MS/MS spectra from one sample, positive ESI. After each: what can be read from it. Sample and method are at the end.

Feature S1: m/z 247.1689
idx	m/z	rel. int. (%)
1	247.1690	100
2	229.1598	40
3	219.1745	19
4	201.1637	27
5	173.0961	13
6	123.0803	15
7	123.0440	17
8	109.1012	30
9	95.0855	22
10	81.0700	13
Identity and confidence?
Assigned ions: 229.1598 C16H21O+, 109.1012 C8H13+. Composition C16H23O2+; not identified further. Estimated probability 1.00. Observed at 3.5 min.

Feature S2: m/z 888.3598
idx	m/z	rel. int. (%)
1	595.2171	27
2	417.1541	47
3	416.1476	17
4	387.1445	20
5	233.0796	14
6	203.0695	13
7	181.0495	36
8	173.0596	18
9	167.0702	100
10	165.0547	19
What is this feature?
Not annotated. Observed at 3.5 min.

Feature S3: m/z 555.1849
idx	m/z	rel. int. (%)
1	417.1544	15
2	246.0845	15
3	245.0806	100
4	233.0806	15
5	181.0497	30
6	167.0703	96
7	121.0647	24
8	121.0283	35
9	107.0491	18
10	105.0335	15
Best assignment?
C29H31O11+; most likely C29H30O11 as [M+H]+. No structure assigned. Estimated probability 0.96. Observed at 3.6 min.

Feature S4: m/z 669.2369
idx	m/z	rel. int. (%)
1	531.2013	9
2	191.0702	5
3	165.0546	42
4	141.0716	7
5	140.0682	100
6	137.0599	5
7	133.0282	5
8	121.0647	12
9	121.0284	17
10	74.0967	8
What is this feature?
No confident match or formula. Observed at 3.6 min.

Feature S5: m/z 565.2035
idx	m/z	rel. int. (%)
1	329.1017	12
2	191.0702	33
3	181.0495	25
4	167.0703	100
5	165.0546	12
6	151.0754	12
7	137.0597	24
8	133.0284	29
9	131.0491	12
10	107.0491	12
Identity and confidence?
Composition C31H33O10+; not identified further. Estimated probability 0.93. Observed at 3.6 min.

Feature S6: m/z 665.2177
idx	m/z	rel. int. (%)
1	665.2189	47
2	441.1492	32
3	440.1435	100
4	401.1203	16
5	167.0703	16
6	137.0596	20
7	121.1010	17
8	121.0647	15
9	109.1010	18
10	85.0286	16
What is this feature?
Fragments: 401.1203 C19H22NaO8+, 121.1010 C9H13+, 109.1010 C8H13+. C33H38NaO13+; most likely C33H38O13 as [M+Na]+. No structure assigned. Class: Furanoid lignans. Estimated probability 0.91. Observed at 3.7 min.

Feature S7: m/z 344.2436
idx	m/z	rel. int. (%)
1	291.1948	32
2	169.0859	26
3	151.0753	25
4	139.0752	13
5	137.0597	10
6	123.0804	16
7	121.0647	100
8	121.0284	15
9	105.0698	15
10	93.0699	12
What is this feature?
Peaks explained: 291.1948 C18H27O3+, 169.0859 C9H13O3+, 151.0753 C9H11O2+, 123.0804 C8H11O+. C18H34NO5+; most likely C18H30O5 as [M+NH4]+. No structure assigned. Estimated probability 0.99. Observed at 3.7 min.

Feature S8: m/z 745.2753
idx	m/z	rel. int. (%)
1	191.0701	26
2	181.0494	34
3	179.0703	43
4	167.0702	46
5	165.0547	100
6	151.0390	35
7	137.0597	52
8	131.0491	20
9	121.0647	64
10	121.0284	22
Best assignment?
Composition C37H45O16+; not identified further. Estimated probability 0.96. Observed at 3.7 min.

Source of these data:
Species: Mus musculus
Acquired on: Q Exactive
Preparation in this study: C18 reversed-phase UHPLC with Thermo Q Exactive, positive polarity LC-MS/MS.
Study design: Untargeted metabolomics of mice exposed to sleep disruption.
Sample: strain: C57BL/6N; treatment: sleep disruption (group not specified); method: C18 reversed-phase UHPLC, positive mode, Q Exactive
Data set: ONR MouseStudy
